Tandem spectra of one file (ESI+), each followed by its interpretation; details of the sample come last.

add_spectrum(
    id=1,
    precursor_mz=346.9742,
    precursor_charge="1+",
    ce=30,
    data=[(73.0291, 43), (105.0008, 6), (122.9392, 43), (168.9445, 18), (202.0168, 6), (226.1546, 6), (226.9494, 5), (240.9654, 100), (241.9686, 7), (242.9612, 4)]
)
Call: No annotation. tR 725 s.

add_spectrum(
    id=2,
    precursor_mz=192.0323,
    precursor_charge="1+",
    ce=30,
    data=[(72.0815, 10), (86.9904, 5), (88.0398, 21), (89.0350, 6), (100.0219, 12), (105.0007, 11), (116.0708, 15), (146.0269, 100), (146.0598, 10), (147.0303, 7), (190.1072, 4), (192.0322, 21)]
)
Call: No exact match. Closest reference: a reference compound, CC(NC(CS)C(=O)O)C(=O)O ([M+H]+ 194.0482), shifted by -2.0157 (-H2). (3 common, 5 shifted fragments) That gives C6H9NO4S ([M+H]+). The scaffold is a hypothesis. tR 733 s.
Annotated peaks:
- m/z 192.0322 C6H10NO4S+ precursor
- m/z 146.0269 C5H8NO2S+
- m/z 105.0007 C3H5O2S+
- m/z 100.0219 C4H6NS+
- m/z 88.0398 C3H6NO2+
- m/z 86.9904 C3H3OS+

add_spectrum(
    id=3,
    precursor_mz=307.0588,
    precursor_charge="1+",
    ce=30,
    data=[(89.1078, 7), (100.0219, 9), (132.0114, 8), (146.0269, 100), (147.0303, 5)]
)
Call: C10H15N2O7S+; most likely C10H14N2O7S as [M+H]+. No structure assigned. Likely class: Carboxylic acids and derivatives. tR 731 s.
Annotated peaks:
- m/z 146.0269 C5H8NO2S+
- m/z 132.0114 C4H6NO2S+
- m/z 100.0219 C4H6NS+
Structure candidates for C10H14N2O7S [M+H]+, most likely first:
- O=C(O)CC(NC(=O)C1CSCC(C(=O)O)N1)C(=O)O (in silico): 0.09
- CC1(C(=O)NC(CC(=O)O)C(=O)O)NC(C(=O)O)CS1 (in silico): 0.08
- other: 0.83

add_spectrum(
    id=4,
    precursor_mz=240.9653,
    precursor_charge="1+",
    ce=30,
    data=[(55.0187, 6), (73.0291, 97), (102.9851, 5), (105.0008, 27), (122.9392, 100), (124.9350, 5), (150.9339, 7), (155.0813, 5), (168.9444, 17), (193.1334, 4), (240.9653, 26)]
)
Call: No confident match or formula. tR 730 s.

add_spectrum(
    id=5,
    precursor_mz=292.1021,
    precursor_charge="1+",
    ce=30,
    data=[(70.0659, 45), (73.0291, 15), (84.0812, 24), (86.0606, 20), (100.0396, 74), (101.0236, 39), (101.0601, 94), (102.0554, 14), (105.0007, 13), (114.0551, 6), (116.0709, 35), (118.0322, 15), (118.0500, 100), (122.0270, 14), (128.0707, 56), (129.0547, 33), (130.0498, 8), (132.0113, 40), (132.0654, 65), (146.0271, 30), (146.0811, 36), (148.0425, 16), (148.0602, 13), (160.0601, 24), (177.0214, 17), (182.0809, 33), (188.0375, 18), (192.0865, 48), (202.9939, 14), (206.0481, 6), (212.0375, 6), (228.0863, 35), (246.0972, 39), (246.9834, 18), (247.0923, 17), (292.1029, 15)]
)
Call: Best ion formula, uncertain: C11H18NO8+. Likely class: Carboxylic acids and derivatives. tR 728 s.
Annotated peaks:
- m/z 292.1029 C11H18NO8+ precursor
- m/z 246.0972 C10H16NO6+
- m/z 228.0863 C10H14NO5+
- m/z 192.0865 C7H14NO5+
- m/z 182.0809 C9H12NO3+
- m/z 160.0601 C6H10NO4+
- m/z 148.0602 C5H10NO4+
- m/z 146.0811 C6H12NO3+
- m/z 132.0654 C5H10NO3+
- m/z 130.0498 C5H8NO3+
- m/z 129.0547 C6H9O3+
- m/z 128.0707 C6H10NO2+
- m/z 118.0500 C4H8NO3+
- m/z 116.0709 C5H10NO2+
- m/z 114.0551 C5H8NO2+
- m/z 102.0554 C4H8NO2+
- m/z 101.0601 C5H9O2+
- m/z 101.0236 C4H5O3+
- m/z 100.0396 C4H6NO2+
- m/z 86.0606 C4H8NO+
- m/z 84.0812 C5H10N+
- m/z 73.0291 C3H5O2+
- m/z 70.0659 C4H8N+

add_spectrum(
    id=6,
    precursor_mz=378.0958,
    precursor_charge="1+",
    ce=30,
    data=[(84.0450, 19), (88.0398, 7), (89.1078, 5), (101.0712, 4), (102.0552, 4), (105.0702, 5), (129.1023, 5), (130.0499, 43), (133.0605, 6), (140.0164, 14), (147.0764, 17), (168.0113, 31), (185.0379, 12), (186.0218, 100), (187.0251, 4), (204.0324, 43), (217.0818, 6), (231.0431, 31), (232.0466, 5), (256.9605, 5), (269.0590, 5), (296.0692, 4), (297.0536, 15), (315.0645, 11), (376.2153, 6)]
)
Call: C13H20N3O8S+; most likely C13H19N3O8S as [M+H]+. No structure assigned. Likely class: Carboxylic acids and derivatives. tR 725 s.
Annotated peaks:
- m/z 315.0645 C12H15N2O6S+
- m/z 297.0536 C12H13N2O5S+
- m/z 296.0692 C12H14N3O4S+
- m/z 269.0590 C11H13N2O4S+
- m/z 231.0431 C8H11N2O4S+
- m/z 217.0818 C8H13N2O5+
- m/z 204.0324 C7H10NO4S+
- m/z 186.0218 C7H8NO3S+
- m/z 185.0379 C7H9N2O2S+
- m/z 168.0113 C7H6NO2S+
- m/z 147.0764 C5H11N2O3+
- m/z 140.0164 C6H6NOS+
- m/z 133.0605 C4H9N2O3+
- m/z 130.0499 C5H8NO3+
- m/z 129.1023 C6H13N2O+
- m/z 105.0702 C8H9+
- m/z 102.0552 C4H8NO2+
- m/z 101.0712 C4H9N2O+
- m/z 89.1078 C4H13N2+
- m/z 88.0398 C3H6NO2+
- m/z 84.0450 C4H6NO+

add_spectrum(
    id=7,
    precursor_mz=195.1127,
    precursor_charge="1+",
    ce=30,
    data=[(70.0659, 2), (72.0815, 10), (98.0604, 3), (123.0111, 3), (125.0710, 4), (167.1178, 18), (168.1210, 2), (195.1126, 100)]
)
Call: The ion is C10H15N2O2+. tR 735 s.
Annotated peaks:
- m/z 195.1126 C10H15N2O2+ precursor
- m/z 167.1178 C9H15N2O+
- m/z 125.0710 C6H9N2O+
- m/z 98.0604 C5H8NO+
- m/z 72.0815 C4H10N+
- m/z 70.0659 C4H8N+

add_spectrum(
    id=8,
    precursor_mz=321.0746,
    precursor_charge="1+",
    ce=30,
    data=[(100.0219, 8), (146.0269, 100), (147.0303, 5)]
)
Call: C11H17N2O7S+; most likely C11H16N2O7S as [M+H]+. No structure assigned. Likely class: Carboxylic acids and derivatives. tR 727 s.
Annotated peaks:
- m/z 146.0269 C5H8NO2S+
- m/z 100.0219 C4H6NS+
Structure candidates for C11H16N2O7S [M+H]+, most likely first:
- CC1(C(=O)NC(CCC(=O)O)C(=O)O)NC(C(=O)O)CS1 (in silico): 0.11
- O=C(O)CCC(NC(=O)C1CSCC(C(=O)O)N1)C(=O)O (in silico): 0.06
- other: 0.83

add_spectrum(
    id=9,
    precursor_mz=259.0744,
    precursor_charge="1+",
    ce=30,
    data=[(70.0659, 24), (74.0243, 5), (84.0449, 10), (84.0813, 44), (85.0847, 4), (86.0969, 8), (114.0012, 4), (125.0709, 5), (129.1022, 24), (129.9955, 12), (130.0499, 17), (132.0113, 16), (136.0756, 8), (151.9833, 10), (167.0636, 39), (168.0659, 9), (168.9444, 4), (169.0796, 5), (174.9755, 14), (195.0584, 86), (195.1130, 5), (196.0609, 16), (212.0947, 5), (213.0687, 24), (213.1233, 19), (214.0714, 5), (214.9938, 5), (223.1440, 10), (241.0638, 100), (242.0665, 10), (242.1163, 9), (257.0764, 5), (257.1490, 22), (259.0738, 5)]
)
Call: Best ion formula, uncertain: C10H15N2O4S+. tR 733 s.
Annotated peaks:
- m/z 259.0738 C10H15N2O4S+ precursor
- m/z 241.0638 C10H13N2O3S+
- m/z 213.0687 C9H13N2O2S+
- m/z 195.1130 C10H15N2O2+
- m/z 195.0584 C9H11N2OS+
- m/z 169.0796 C8H13N2S+
- m/z 167.0636 C8H11N2S+
- m/z 136.0756 C8H10NO+
- m/z 132.0113 C4H6NO2S+
- m/z 130.0499 C5H8NO3+
- m/z 129.9955 C4H4NO2S+
- m/z 129.1022 C6H13N2O+
- m/z 125.0709 C6H9N2O+
- m/z 114.0012 C4H4NOS+
- m/z 86.0969 C5H12N+
- m/z 84.0813 C5H10N+
- m/z 84.0449 C4H6NO+
- m/z 74.0243 C2H4NO2+
- m/z 70.0659 C4H8N+

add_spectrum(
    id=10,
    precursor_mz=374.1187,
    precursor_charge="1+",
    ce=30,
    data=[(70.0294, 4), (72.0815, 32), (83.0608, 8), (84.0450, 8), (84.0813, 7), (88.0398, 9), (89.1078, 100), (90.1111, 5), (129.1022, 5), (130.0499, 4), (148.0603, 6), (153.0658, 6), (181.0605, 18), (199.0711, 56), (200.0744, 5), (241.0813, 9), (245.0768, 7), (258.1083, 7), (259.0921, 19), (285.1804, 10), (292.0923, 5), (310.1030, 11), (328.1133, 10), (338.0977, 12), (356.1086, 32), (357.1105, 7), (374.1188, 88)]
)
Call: Best ion formula, uncertain: C14H20N3O9+. tR 736 s.
Annotated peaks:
- m/z 374.1188 C14H20N3O9+ precursor
- m/z 356.1086 C14H18N3O8+
- m/z 338.0977 C14H16N3O7+
- m/z 328.1133 C13H18N3O7+
- m/z 310.1030 C13H16N3O6+
- m/z 292.0923 C13H14N3O5+
- m/z 259.0921 C10H15N2O6+
- m/z 258.1083 C10H16N3O5+
- m/z 245.0768 C9H13N2O6+
- m/z 241.0813 C10H13N2O5+
- m/z 199.0711 C8H11N2O4+
- m/z 181.0605 C8H9N2O3+
- m/z 153.0658 C7H9N2O2+
- m/z 148.0603 C5H10NO4+
- m/z 130.0499 C5H8NO3+
- m/z 129.1022 C6H13N2O+
- m/z 89.1078 C4H13N2+
- m/z 88.0398 C3H6NO2+
- m/z 84.0813 C5H10N+
- m/z 84.0450 C4H6NO+
- m/z 83.0608 C4H7N2+
- m/z 72.0815 C4H10N+
- m/z 70.0294 C3H4NO+

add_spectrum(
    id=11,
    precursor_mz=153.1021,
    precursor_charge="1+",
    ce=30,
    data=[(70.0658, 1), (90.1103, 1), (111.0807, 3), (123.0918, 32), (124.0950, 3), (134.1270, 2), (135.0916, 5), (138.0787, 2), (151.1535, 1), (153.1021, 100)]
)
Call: C8H13N2O+; most likely C8H12N2O as [M+H]+. No structure assigned. tR 724 s.
Annotated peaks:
- m/z 153.1021 C8H13N2O+ precursor
- m/z 135.0916 C8H11N2+
- m/z 123.0918 C7H11N2+
- m/z 111.0807 C7H11O+
- m/z 70.0658 C4H8N+

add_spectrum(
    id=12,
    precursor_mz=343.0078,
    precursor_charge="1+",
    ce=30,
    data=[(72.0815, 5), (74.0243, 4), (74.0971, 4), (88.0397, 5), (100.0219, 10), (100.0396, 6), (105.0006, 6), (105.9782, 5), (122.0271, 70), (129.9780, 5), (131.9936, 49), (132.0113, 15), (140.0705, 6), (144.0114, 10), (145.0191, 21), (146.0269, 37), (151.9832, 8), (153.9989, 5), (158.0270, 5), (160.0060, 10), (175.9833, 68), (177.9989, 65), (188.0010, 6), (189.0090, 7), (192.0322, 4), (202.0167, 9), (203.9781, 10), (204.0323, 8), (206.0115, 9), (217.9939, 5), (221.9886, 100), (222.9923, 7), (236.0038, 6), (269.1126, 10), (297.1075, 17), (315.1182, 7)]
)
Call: C9H15N2O6S3+; most likely C9H14N2O6S3 as [M+H]+. No structure assigned. Likely class: Carboxylic acids and derivatives. tR 727 s.
Annotated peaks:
- m/z 221.9886 C6H8NO4S2+
- m/z 217.9939 C7H8NO3S2+
- m/z 206.0115 C6H8NO5S+
- m/z 204.0323 C7H10NO4S+
- m/z 203.9781 C6H6NO3S2+
- m/z 202.0167 C7H8NO4S+
- m/z 192.0322 C6H10NO4S+
- m/z 188.0010 C6H6NO4S+
- m/z 177.9989 C5H8NO2S2+
- m/z 175.9833 C5H6NO2S2+
- m/z 160.0060 C5H6NO3S+
- m/z 158.0270 C6H8NO2S+
- m/z 153.9989 C3H8NO2S2+
- m/z 151.9832 C3H6NO2S2+
- m/z 146.0269 C5H8NO2S+
- m/z 144.0114 C5H6NO2S+
- m/z 140.0705 C7H10NO2+
- m/z 132.0113 C4H6NO2S+
- m/z 122.0271 C3H8NO2S+
- m/z 105.0006 C3H5O2S+
- m/z 100.0396 C4H6NO2+
- m/z 100.0219 C4H6NS+
- m/z 88.0397 C3H6NO2+
- m/z 74.0971 C4H12N+
- m/z 74.0243 C2H4NO2+
- m/z 72.0815 C4H10N+
Structure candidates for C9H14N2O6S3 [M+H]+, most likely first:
- NC(CSSCC1(C(=O)O)NC(C(=O)O)CS1)C(=O)O: 0.43
- other: 0.57

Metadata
Organism: Mus musculus gut microbiota
MS platform: Thermo Q Exactive Orbitrap
Run details: material: culture medium of fecal microbiota; dose: 4 g/L; time: 24 h; method: HILIC positive mode; treatment: 13C-cellulose; chromatography: HILIC; SeQuant ZIC-HILIC (150 x 2.1mm, 5um)
Project: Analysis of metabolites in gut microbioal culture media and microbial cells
